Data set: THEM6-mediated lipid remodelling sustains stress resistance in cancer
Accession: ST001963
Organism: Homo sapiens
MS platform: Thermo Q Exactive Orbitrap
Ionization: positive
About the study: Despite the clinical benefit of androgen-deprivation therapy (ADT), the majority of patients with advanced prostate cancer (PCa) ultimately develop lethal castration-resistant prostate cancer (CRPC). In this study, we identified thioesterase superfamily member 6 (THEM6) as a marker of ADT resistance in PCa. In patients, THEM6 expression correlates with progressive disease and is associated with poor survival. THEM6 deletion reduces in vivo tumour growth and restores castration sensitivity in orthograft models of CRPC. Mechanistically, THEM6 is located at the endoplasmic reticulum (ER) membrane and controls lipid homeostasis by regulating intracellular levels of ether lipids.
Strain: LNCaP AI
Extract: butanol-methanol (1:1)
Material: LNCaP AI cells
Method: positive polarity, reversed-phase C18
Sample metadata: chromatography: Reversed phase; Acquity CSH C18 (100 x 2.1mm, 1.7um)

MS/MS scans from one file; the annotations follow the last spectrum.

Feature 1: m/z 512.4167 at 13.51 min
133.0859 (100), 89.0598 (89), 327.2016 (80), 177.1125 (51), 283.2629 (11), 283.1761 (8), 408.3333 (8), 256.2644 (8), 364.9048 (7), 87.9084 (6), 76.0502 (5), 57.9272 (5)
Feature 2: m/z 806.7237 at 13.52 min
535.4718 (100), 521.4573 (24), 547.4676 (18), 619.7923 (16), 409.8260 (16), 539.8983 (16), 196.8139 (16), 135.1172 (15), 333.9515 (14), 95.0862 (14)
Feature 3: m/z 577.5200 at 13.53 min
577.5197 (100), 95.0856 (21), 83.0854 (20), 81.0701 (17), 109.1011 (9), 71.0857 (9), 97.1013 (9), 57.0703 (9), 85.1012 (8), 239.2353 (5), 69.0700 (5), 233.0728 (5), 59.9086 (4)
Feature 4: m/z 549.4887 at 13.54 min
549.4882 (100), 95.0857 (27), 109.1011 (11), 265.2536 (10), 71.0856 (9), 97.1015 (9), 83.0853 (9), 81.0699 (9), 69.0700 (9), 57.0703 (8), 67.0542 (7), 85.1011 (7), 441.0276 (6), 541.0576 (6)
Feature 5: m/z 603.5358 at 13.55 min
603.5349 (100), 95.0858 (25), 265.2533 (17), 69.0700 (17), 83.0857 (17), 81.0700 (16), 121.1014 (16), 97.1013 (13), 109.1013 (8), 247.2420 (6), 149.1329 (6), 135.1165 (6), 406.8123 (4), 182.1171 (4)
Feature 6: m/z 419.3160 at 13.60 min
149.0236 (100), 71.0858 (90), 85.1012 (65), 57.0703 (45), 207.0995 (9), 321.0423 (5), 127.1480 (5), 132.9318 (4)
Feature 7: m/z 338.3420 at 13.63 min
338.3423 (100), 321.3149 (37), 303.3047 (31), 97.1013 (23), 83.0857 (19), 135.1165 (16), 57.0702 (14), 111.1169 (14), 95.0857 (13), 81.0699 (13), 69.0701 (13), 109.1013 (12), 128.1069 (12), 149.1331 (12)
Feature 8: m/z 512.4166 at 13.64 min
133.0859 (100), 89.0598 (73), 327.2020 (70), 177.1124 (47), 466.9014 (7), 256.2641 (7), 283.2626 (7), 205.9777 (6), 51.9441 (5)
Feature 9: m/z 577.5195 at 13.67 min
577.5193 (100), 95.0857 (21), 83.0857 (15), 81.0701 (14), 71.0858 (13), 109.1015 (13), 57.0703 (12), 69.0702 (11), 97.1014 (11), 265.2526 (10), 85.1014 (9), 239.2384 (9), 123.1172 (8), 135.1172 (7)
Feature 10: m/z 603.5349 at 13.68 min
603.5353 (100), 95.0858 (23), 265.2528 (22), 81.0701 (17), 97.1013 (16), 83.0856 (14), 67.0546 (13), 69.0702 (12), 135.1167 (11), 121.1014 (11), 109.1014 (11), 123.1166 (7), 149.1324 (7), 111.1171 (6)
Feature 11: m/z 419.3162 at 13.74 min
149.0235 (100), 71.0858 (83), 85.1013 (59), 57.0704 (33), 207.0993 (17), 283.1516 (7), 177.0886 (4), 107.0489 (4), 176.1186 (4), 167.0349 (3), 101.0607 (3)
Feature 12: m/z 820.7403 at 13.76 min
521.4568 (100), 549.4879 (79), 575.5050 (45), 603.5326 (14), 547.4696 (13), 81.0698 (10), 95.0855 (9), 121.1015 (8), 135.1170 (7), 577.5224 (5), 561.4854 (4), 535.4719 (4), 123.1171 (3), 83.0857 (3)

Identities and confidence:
1 (512.4167): C26H58NO8+; most likely C26H54O8 as [M+NH4]+. No structure assigned. Likely class: Organooxygen compounds.
Peak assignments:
- 408.3333 = C21H46NO6+
- 327.2016 = C14H31O8+
- 283.1761 = C12H27O7+
- 256.2644 = C16H34NO+
- 177.1125 = C8H17O4+
- 133.0859 = C6H13O3+
- 89.0598 = C4H9O2+
Possible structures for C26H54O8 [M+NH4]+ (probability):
- 0.30 Dodecylheptaglycol, CCCCCCCCCCCCOCCOCCOCCOCCOCCOCCOCCO
- 0.05 CCCCCCCCCCC(C)OCCOCCOCCOCCOCCOCCOCCO (in silico)
- 0.65 not listed
2 (806.7237): C50H96NO6+; most likely C50H92O6 as [M+NH4]+. No structure assigned. Likely class: Glycerolipids.
Peak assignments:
- 535.4718 = C34H63O4+
- 521.4573 = C33H61O4+
- 135.1172 = C10H15+
- 95.0862 = C7H11+
3 (577.5200): Ion formula C37H69O4+; adduct and structure open.
Peak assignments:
- 577.5197 = C37H69O4+ precursor
- 109.1011 = C8H13+
- 97.1013 = C7H13+
- 95.0856 = C7H11+
- 85.1012 = C6H13+
- 83.0854 = C6H11+
- 81.0701 = C6H9+
- 71.0857 = C5H11+
- 69.0700 = C5H9+
- 57.0703 = C4H9+
4 (549.4887): C35H65O4+; most likely C35H66O5 as [M+H-H2O]+. No structure assigned.
Peak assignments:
- 549.4882 = C35H65O4+ precursor
- 265.2536 = C18H33O+
- 109.1011 = C8H13+
- 97.1015 = C7H13+
- 95.0857 = C7H11+
- 85.1011 = C6H13+
- 83.0853 = C6H11+
- 81.0699 = C6H9+
- 71.0856 = C5H11+
- 69.0700 = C5H9+
- 67.0542 = C5H7+
- 57.0703 = C4H9+
5 (603.5358): C39H71O4+; most likely C39H72O5 as [M+H-H2O]+. No structure assigned. Likely class: Glycerolipids.
Peak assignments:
- 603.5349 = C39H71O4+ precursor
- 265.2533 = C18H33O+
- 247.2420 = C18H31+
- 149.1329 = C11H17+
- 135.1165 = C10H15+
- 121.1014 = C9H13+
- 109.1013 = C8H13+
- 97.1013 = C7H13+
- 95.0858 = C7H11+
- 83.0857 = C6H11+
- 81.0700 = C6H9+
- 69.0700 = C5H9+
6 (419.3160): The ion is best explained as C26H43O4+.
Peak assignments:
- 149.0236 = C8H5O3+
- 127.1480 = C9H19+
- 85.1012 = C6H13+
- 71.0858 = C5H11+
- 57.0703 = C4H9+
7 (338.3420): C22H43NO, seen as [M+H]+: FA 22:1 amide. Class: fatty acid amide.
Peak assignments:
- 338.3423 = C22H44NO+ precursor
- 321.3149 = C22H41O+ (loss of NH3)
- 303.3047 = C22H39+ (loss of H2O + NH3)
- 149.1331 = C11H17+
- 135.1165 = C10H15+
- 128.1069 = C7H14NO+
- 111.1169 = C8H15+
- 109.1013 = C8H13+
- 97.1013 = C7H13+
- 95.0857 = C7H11+
- 83.0857 = C6H11+
- 81.0699 = C6H9+
- 69.0701 = C5H9+
- 57.0702 = C4H9+
8 (512.4166): C26H58NO8+; most likely C26H54O8 as [M+NH4]+. No structure assigned. Likely class: Organooxygen compounds.
Peak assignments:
- 327.2020 = C14H31O8+
- 256.2641 = C16H34NO+
- 177.1124 = C8H17O4+
- 133.0859 = C6H13O3+
- 89.0598 = C4H9O2+
Possible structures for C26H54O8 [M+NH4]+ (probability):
- 0.30 Dodecylheptaglycol, CCCCCCCCCCCCOCCOCCOCCOCCOCCOCCOCCO
- 0.05 CCCCCCCCCCC(C)OCCOCCOCCOCCOCCOCCOCCO (in silico)
- 0.65 not listed
9 (577.5195): Tentative composition C37H69O4+.
Peak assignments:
- 577.5193 = C37H69O4+ precursor
- 265.2526 = C18H33O+
- 135.1172 = C10H15+
- 123.1172 = C9H15+
- 109.1015 = C8H13+
- 97.1014 = C7H13+
- 95.0857 = C7H11+
- 85.1014 = C6H13+
- 83.0857 = C6H11+
- 81.0701 = C6H9+
- 71.0858 = C5H11+
- 69.0702 = C5H9+
- 57.0703 = C4H9+
10 (603.5349): C39H71O4+; most likely C39H72O5 as [M+H-H2O]+. No structure assigned. Likely class: Glycerolipids.
Peak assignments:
- 603.5353 = C39H71O4+ precursor
- 265.2528 = C18H33O+
- 149.1324 = C11H17+
- 135.1167 = C10H15+
- 123.1166 = C9H15+
- 121.1014 = C9H13+
- 111.1171 = C8H15+
- 109.1014 = C8H13+
- 97.1013 = C7H13+
- 95.0858 = C7H11+
- 83.0856 = C6H11+
- 81.0701 = C6H9+
- 69.0702 = C5H9+
- 67.0546 = C5H7+
11 (419.3162): Formula C26H42O4 ([M+H]+), rings plus double bonds: 6. No structure assigned.
Peak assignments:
- 149.0235 = C8H5O3+
- 85.1013 = C6H13+
- 71.0858 = C5H11+
- 57.0704 = C4H9+
12 (820.7403): triacylglycerol; TG 48:2; C51H94O6; [M+NH4]+.
Peak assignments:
- 575.5050 = C37H67O4+
- 549.4879 = C35H65O4+
- 521.4568 = C33H61O4+
- 135.1170 = C10H15+
- 121.1015 = C9H13+
- 95.0855 = C7H11+
- 81.0698 = C6H9+
